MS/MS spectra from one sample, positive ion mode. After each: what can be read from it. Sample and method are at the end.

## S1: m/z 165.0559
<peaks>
- 95.050 | 999 <C6H7O+ loss of C3H2O2>
- 123.044 | 787 <C7H7O2+ loss of C2H2O>
- 91.054 | 605 <C7H7+ loss of C2H2O3>
- 119.050 | 594 <C8H7O+ loss of CH2O2>
- 61.041 | 418
- 121.056 | 326
- 62.980 | 297
- 103.057 | 241
- 130.891 | 171
- 100.933 | 169
- 105.016 | 168
- 146.962 | 149
- 137.057 | 136
- 88.970 | 136
- 77.040 | 127 <C6H5+ loss of C3H4O3>
- 127.975 | 113
- 118.920 | 105
- 55.933 | 69
</peaks>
Ion formula C9H9O3+; adduct and structure open. tR 2.8 min.

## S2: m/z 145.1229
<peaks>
- 109.102 | 999 <C8H13+ loss of 2 H2O>
- 67.055 | 638 <C5H7+ loss of C3H10O2>
- 69.070 | 447 <C5H9+ loss of C3H8O2>
- 84.959 | 189
- 57.070 | 174 <C4H9+ loss of C4H8O2>
- 81.069 | 164 <C6H9+ loss of C2H8O2>
- 71.048 | 97
- 98.987 | 62
- 127.113 | 56
- 55.054 | 34
- 107.086 | 30
- 83.083 | 27
- 68.982 | 27
- 70.071 | 23
</peaks>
Ion C8H17O2+, likely [M+H]+ of C8H16O2; structure open. tR 9.5 min.

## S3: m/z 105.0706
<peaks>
- 105.070 | 999 <C8H9+ precursor>
- 77.038 | 417 <C6H5+ loss of C2H4>
- 79.055 | 251 <C6H7+ loss of C2H2>
- 103.056 | 155
- 60.988 | 50
- 77.070 | 8
</peaks>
Ion formula C8H9+; adduct and structure open. Possibly formed in the source. tR 13.3 min.

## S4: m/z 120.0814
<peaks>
- 120.081 | 999 <C8H10N+ precursor>
- 103.055 | 584 <C8H7+ loss of NH3>
- 93.071 | 266 <C7H9+ loss of HCN>
- 102.011 | 85
- 61.041 | 84
- 77.040 | 71 <C6H5+ loss of C2H5N>
- 87.958 | 59
- 91.054 | 53 <C7H7+ loss of CH3N>
- 55.935 | 52
- 118.065 | 33
- 69.983 | 28
- 102.895 | 19
- 79.052 | 19
</peaks>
Ion formula C8H10N+; adduct and structure open. tR 4.1 min.

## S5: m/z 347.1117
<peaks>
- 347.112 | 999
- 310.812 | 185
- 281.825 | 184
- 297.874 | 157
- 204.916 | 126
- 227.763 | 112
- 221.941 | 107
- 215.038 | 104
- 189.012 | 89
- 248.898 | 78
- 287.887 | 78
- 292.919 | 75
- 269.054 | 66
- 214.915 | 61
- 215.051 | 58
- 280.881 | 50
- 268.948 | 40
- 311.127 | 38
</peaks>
Not annotated. tR 7.8 min.

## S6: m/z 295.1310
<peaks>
- 120.081 | 999 <C8H10N+ loss of C6H9NO5>
- 166.088 | 526 <C9H12NO2+ loss of C5H7NO3>
- 84.044 | 324 <C4H6NO+>
- 162.040 | 258
- 232.097 | 234 <C13H14NO3+ loss of CH5NO2>
- 186.092 | 193 <C12H12NO+ loss of C2H7NO4>
- 136.931 | 166
- 278.104 | 115 <C14H16NO5+ loss of NH3>
- 252.899 | 91
- 130.049 | 89
- 103.055 | 82 <C8H7+ loss of C6H12N2O5>
- 167.089 | 76
- 84.959 | 74
- 102.053 | 71
- 216.941 | 61
- 212.945 | 60
- 130.997 | 60
- 230.928 | 57
</peaks>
C14H18N2O5, [M+H]+: Glutamylphenylalanine or an isomer (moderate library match). NC(CCC(=O)NC(Cc1ccccc1)C(=O)O)C(=O)O. tR 6.7 min.

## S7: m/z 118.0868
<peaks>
- 118.087 | 999 <C5H12NO2+ precursor>
- 58.065 | 248 <C3H8N+ loss of C2H4O2>
- 59.072 | 168
- 85.964 | 103
- 86.957 | 67
- 95.007 | 35
- 84.959 | 26
</peaks>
Ion formula C5H12NO2+; adduct and structure open. Class: Carboxylic acids and derivatives. tR 3.4 min.

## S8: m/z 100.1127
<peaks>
- 100.112 | 999 <C6H14N+ precursor>
- 55.055 | 661 <C4H7+ loss of C2H7N>
- 68.981 | 216
- 83.085 | 162 <C6H11+ loss of NH3>
- 57.068 | 106
- 72.078 | 103
- 67.055 | 70
- 71.953 | 48
- 81.963 | 39
</peaks>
Ion formula C6H14N+; adduct and structure open. tR 11.1 min.

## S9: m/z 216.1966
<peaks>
- 83.086 | 999 <C6H11+ loss of C6H15NO2>
- 69.070 | 724 <C5H9+ loss of C7H17NO2>
- 97.102 | 720 <C7H13+ loss of C5H13NO2>
- 107.083 | 573
- 97.065 | 403 <C6H9O+ loss of C6H17NO>
- 55.055 | 342 <C4H7+ loss of C8H19NO2>
- 77.038 | 281 <C6H5+ loss of C6H21NO2>
- 157.122 | 234 <C9H17O2+ loss of C3H9N>
- 129.089 | 223
- 93.068 | 196
- 181.157 | 195
- 83.048 | 195 <C5H7O+ loss of C7H19NO>
- 156.172 | 189
- 111.079 | 185
- 81.072 | 181
- 121.102 | 172 <C9H13+ loss of C3H13NO2>
- 109.100 | 124
- 95.084 | 113
</peaks>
Ion formula C12H26NO2+; adduct and structure open. tR 12.6 min.

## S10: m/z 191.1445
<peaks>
- 191.144 | 999 <C13H19O+ precursor>
- 135.081 | 423 <C9H11O+ loss of C4H8>
- 133.101 | 325 <C10H13+ loss of C3H6O>
- 163.114 | 280
- 145.102 | 255 <C11H13+ loss of C2H6O>
- 147.081 | 230 <C10H11O+ loss of C3H8>
- 69.981 | 188
- 151.113 | 179
- 173.132 | 172 <C13H17+ loss of H2O>
- 119.068 | 166
- 105.069 | 146
- 131.085 | 128
- 123.078 | 128
- 149.098 | 123 <C10H13O+ loss of C3H6>
- 119.086 | 110 <C9H11+ loss of C4H8O>
- 163.152 | 106
- 93.071 | 88 <C7H9+ loss of C6H10O>
- 88.978 | 86
</peaks>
Ion formula C13H19O+; adduct and structure open. tR 14.0 min.
Structure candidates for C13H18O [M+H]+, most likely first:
- Megastigmatrienone, C=CC=CC1C(C)=CC(=O)CC1(C)C, p=0.07
- 2-ethenyl-4,6,6-trimethylspiro[2.5]oct-4-en-8-one, C=CC1CC12C(=O)CC(C)(C)C=C2C, p=0.04
- other, p=0.89

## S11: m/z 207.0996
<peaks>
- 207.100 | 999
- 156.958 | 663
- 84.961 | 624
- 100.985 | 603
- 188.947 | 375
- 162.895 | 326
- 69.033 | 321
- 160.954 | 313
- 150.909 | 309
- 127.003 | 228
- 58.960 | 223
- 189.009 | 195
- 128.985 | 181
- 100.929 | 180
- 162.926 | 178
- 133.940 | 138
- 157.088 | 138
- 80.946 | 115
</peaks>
Unassigned. tR 9.3 min.

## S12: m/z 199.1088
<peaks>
- 163.087 | 999 <C9H11N2O+ loss of 2 H2O>
- 135.091 | 784 <C8H11N2+ loss of CH2O2 + H2O>
- 199.109 | 688 <C9H15N2O3+ precursor>
- 109.075 | 496 <C6H9N2+ loss of C3H6O3>
- 121.076 | 331 <C7H9N2+ loss of C2H6O3>
- 120.954 | 305
- 166.959 | 282
- 181.099 | 264
- 138.981 | 187
- 114.059 | 148
- 151.086 | 142
- 122.967 | 136
- 111.047 | 132
- 130.960 | 127
- 84.959 | 121
- 148.949 | 118
- 138.966 | 117
- 133.076 | 115 <C8H9N2+ loss of CH6O3>
</peaks>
Ion formula C9H15N2O3+; adduct and structure open. tR 4.2 min.

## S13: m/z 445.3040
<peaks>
- 185.166 | 999 <C10H21N2O+>
- 233.150 | 666 <C10H21N2O4+>
- 213.161 | 439 <C11H21N2O2+>
- 74.060 | 360 <C3H8NO+>
- 86.098 | 240
- 314.207 | 225 <C15H28N3O4+ loss of C6H13NO2>
- 215.139 | 218 <C10H19N2O3+>
- 72.081 | 185 <C4H10N+>
- 187.146 | 177
- 132.102 | 103 <C6H14NO2+>
- 87.096 | 100
- 219.119 | 92
- 395.011 | 83
- 413.984 | 80
- 293.839 | 77
- 219.136 | 74
- 209.080 | 72
- 315.208 | 72
</peaks>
Ion C21H41N4O6+, likely [M+H]+ of C21H40N4O6; structure open. tR 9.5 min.

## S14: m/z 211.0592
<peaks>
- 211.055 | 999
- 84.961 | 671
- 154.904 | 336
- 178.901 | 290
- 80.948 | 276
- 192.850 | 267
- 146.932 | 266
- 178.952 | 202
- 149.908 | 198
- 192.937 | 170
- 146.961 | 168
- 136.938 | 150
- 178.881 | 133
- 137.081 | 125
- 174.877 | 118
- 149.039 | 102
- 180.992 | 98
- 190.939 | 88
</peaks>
Not annotated. tR 5.8 min.

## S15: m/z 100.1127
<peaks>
- 83.085 | 999 <C6H11+ loss of NH3>
- 55.055 | 911 <C4H7+ loss of C2H7N>
- 68.983 | 254
- 100.113 | 233 <C6H14N+ precursor>
- 71.951 | 45
- 60.960 | 38
- 83.009 | 33
- 55.080 | 31
</peaks>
Ion formula C6H14N+; adduct and structure open. tR 3.5 min.

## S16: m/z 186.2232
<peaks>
- 57.070 | 999 <C4H9+ loss of C8H19N>
- 71.086 | 714 <C5H11+ loss of C7H17N>
- 186.220 | 276
- 153.902 | 74
- 85.098 | 58
- 130.947 | 49
- 112.956 | 46
- 96.039 | 41
- 160.988 | 21
</peaks>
Ion formula C12H28N+; adduct and structure open. Class: Organonitrogen compounds. tR 14.0 min.

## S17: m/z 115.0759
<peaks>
- 69.070 | 999 <C5H9+ loss of CH2O2>
- 73.064 | 290 <C4H9O+ loss of C2H2O>
- 55.054 | 131 <C4H7+ loss of C2H4O2>
- 97.067 | 124
- 68.982 | 90
- 58.954 | 64
- 55.018 | 53 <C3H3O+ loss of C3H8O>
- 84.958 | 46
- 58.968 | 37
- 88.950 | 33
- 115.073 | 24
</peaks>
Ion C6H11O2+, likely [M+H]+ of C6H10O2; structure open. Class: Lactones. tR 6.0 min.
Structure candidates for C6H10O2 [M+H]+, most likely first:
- Caprolactone, O=C1CCCCCO1, p=0.38
- 5-Hexanolide, CC1CCCC(=O)O1, p=0.07
- Gamma-Caprolactone, CCC1CCC(=O)O1, p=0.05
- other, p=0.50

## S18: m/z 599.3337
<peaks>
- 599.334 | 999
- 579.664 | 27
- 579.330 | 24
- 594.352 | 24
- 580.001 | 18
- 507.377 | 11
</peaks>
Unknown. tR 12.5 min.

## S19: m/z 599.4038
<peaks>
- 599.403 | 999 <C30H55N4O8+ precursor>
- 581.393 | 575 <C30H53N4O7+ loss of H2O>
- 355.224 | 410 <C18H31N2O5+>
- 228.163 | 383 <C15H20N2+•>
- 210.148 | 342
- 337.214 | 337 <C18H29N2O4+>
- 563.379 | 199
- 436.320 | 164
- 454.328 | 134 <C24H44N3O5+ loss of C6H11NO3>
- 182.155 | 127 <C11H20NO+>
- 245.189 | 121 <C15H23N3+•>
- 471.348 | 116 <C28H45N3O3+•>
- 546.329 | 101
- 278.173 | 98
- 100.110 | 95
- 97.067 | 80
- 527.248 | 78
- 219.135 | 72 <C9H19N2O4+>
</peaks>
Ion C30H55N4O8+, likely [M+H]+ of C30H54N4O8; structure open. tR 10.5 min.
Structure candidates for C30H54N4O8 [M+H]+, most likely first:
- O=C(O)CCCCC(=O)NCCCCCCNC(=O)CCCCC(=O)NCCCCCCNC(=O)CCCCC(=O)O (in silico), p=0.10
- other, p=0.90

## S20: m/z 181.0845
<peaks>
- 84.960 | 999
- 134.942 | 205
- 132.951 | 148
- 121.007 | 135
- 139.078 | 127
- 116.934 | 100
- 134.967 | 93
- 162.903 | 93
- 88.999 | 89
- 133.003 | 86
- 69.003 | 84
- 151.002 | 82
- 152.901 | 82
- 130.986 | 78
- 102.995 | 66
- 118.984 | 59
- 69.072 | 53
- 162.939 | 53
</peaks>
No confident match or formula. tR 9.7 min.

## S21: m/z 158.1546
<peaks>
- 158.155 | 999 <C9H20NO+ precursor>
- 102.092 | 432 <C5H12NO+ loss of C4H8>
- 57.070 | 308 <C4H9+ loss of C5H11NO>
- 55.052 | 71
- 84.080 | 41
- 71.086 | 34 <C5H11+ loss of C4H9NO>
- 99.975 | 26
- 84.962 | 23
- 143.073 | 14
</peaks>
Ion C9H20NO+, likely [M+H]+ of C9H19NO; structure open. tR 13.0 min.

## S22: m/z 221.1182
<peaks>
- 161.096 | 999 <C11H13O+ loss of C2H4O2>
- 105.033 | 420 <C7H5O+ loss of C6H12O2>
- 221.115 | 189
- 163.073 | 189
- 179.107 | 155 <C11H15O2+ loss of C2H2O>
- 133.102 | 147 <C10H13+ loss of C3H4O3>
- 151.115 | 139
- 187.062 | 128
- 121.064 | 106 <C8H9O+ loss of C5H8O2>
- 175.107 | 101
- 182.079 | 95
- 119.085 | 82
- 135.078 | 71
- 57.068 | 67
- 139.077 | 61
- 160.989 | 47
- 57.031 | 43
- 168.992 | 41
</peaks>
Ion formula C13H17O3+; adduct and structure open. tR 13.9 min.

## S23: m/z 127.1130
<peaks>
- 109.102 | 999 <C8H13+ loss of H2O>
- 67.055 | 805 <C5H7+ loss of C3H8O>
- 69.070 | 679 <C5H9+ loss of C3H6O>
- 57.071 | 316 <C4H9+ loss of C4H6O>
- 81.070 | 249 <C6H9+ loss of C2H6O>
- 95.008 | 124
- 55.054 | 100 <C4H7+ loss of C4H8O>
- 109.026 | 100
- 79.014 | 90
- 92.994 | 81
- 75.004 | 72
- 64.997 | 68
- 83.086 | 64 <C6H11+ loss of C2H4O>
- 71.050 | 48 <C4H7O+ loss of C4H8>
- 81.021 | 35
- 65.038 | 29
- 84.959 | 28
- 89.018 | 27
</peaks>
Ion C8H15O+, likely [M+H]+ of C8H14O; structure open. Class: Organooxygen compounds. tR 9.4 min.
Structure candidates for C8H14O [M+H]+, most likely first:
- sulcatone, CC(=O)CCC=C(C)C, p=0.19
- 5-Octen-2-one, CCC=CCCC(C)=O, p=0.07
- 3,3-dimethylcyclohexan-1-one, CC1(C)CCCC(=O)C1, p=0.04
- 5-Methyl-5-hepten-2-one, CC=C(C)CCC(C)=O, p=0.03
- other, p=0.67

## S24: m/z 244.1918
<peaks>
- 208.171 | 999 <C13H22NO+ loss of 2 H2O>
- 180.176 | 890 <C12H22N+ loss of CH2O2 + H2O>
- 226.181 | 609 <C13H24NO2+ loss of H2O>
- 163.149 | 430 <C12H19+ loss of CH7NO3>
- 83.085 | 380 <C6H11+ loss of C7H15NO3>
- 95.086 | 324 <C7H11+ loss of C6H15NO3>
- 97.102 | 283 <C7H13+ loss of C6H13NO3>
- 81.070 | 246 <C6H9+ loss of C7H17NO3>
- 107.085 | 243 <C8H11+ loss of C5H15NO3>
- 93.071 | 231 <C7H9+ loss of C6H17NO3>
- 198.185 | 226
- 69.070 | 223 <C5H9+ loss of C8H17NO3>
- 121.101 | 163 <C9H13+ loss of C4H13NO3>
- 181.160 | 155 <C12H21O+ loss of CH5NO2>
- 124.112 | 103 <C8H14N+ loss of C5H12O3>
- 79.054 | 101 <C6H7+ loss of C7H19NO3>
- 111.080 | 100 <C7H11O+ loss of C6H15NO2>
- 97.065 | 95 <C6H9O+ loss of C7H17NO2>
</peaks>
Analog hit: Brassylic acid | O=C(O)CCCCCCCCCCCC(=O)O | [M+H]+ | delta -0.9840 | +HN -O. That gives C13H25NO3 ([M+H]+). Likely change: O replaced by NH (such as acid to amide). The link is tentative. tR 13.2 min.

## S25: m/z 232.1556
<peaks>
- 85.029 | 999 <C4H5O2+ loss of C7H17NO2>
- 232.156 | 306 <C11H22NO4+ precursor>
- 173.082 | 132 <C8H13O4+ loss of C3H9N>
- 60.081 | 79 <C3H10N+ loss of C8H12O4>
- 144.101 | 56
- 76.996 | 54
- 168.856 | 44
- 118.921 | 26
</peaks>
CAR 4:0, C11H21NO4, [M+H]+; acylcarnitine by its class-specific fragments. tR 4.1 min.

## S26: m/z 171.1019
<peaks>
- 55.054 | 999 <C4H7+ loss of C5H8O3>
- 121.004 | 615
- 97.102 | 343 <C7H13+ loss of C2H2O3>
- 122.970 | 337
- 83.086 | 296 <C6H11+ loss of C3H4O3>
- 79.054 | 200 <C6H7+ loss of C3H8O3>
- 55.019 | 188 <C3H3O+ loss of C6H12O2>
- 69.071 | 156 <C5H9+ loss of C4H6O3>
- 135.023 | 139
- 125.097 | 129 <C8H13O+ loss of CH2O2>
- 105.011 | 128
- 74.929 | 123
- 152.979 | 123
- 103.013 | 106
- 122.954 | 95
- 81.068 | 88
- 118.916 | 76
- 95.049 | 72 <C6H7O+ loss of C3H8O2>
</peaks>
Ion formula C9H15O3+; adduct and structure open. tR 10.5 min.
Structure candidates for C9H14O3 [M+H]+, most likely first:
- 3,3,4,4-tetramethyloxane-2,6-dione, CC1(C)CC(=O)OC(=O)C1(C)C, p=0.05
- 3-methyl-3-propyloxane-2,6-dione, CCCC1(C)CCC(=O)OC1=O, p=0.05
- 3-(2-methylpropyl)oxane-2,6-dione, CC(C)CC1CCC(=O)OC1=O, p=0.05
- 3-butyloxane-2,6-dione, CCCCC1CCC(=O)OC1=O, p=0.03
- 3,3-diethyloxane-2,6-dione, CCC1(CC)CCC(=O)OC1=O, p=0.03
- other, p=0.79

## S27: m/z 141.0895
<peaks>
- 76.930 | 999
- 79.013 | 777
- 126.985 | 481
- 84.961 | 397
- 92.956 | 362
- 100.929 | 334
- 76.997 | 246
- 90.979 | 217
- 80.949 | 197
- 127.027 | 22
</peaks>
Unknown. tR 6.4 min.

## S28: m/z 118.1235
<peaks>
- 86.097 | 999 <C5H12N+ loss of CH4O>
- 118.122 | 371 <C6H16NO+ precursor>
- 101.119 | 109
- 59.073 | 56
- 100.111 | 45
- 72.936 | 34
- 100.041 | 29
- 89.083 | 22
</peaks>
Ion formula C6H16NO+; adduct and structure open. tR 2.5 min.
Structure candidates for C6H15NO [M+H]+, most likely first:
- N,N-diethylethanamine oxide, CC[N+]([O-])(CC)CC, p=0.10
- other, p=0.90

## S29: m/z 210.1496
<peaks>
- 182.155 | 999 <C11H20NO+ loss of CO>
- 55.054 | 659 <C4H7+ loss of C8H13NO2>
- 111.043 | 439
- 100.076 | 239 <C5H10NO+ loss of C7H10O>
- 85.066 | 180 <C5H9O+ loss of C7H11NO>
- 153.140 | 179
- 83.086 | 158 <C6H11+ loss of C6H9NO2>
- 100.113 | 149 <C6H14N+ loss of C6H6O2>
- 109.970 | 122
- 178.956 | 122
- 136.108 | 111
- 177.980 | 107
- 210.152 | 97 <C12H20NO2+ precursor>
- 168.136 | 83
- 128.072 | 79
- 98.096 | 65 <C6H12N+ loss of C6H8O2>
- 101.110 | 53
- 84.078 | 51
</peaks>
Ion formula C12H20NO2+; adduct and structure open. tR 11.1 min.

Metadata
Source: Mus musculus
Acquired on: 6545 Q-TOF LC/MS
Material: bronchoalveolar lavage fluid
Latitude and longitude as deposited: 40.00 N, 83.02 W
Health: ARDS
Treatment: ARDS, sham treatment
Extract: chloroform-methanol-water (1:3:1)
Project: Untargeted metabolomics of mice BALF (treatment of ARDS with EVs) (POS mode 1E4 1E3)
Keywords: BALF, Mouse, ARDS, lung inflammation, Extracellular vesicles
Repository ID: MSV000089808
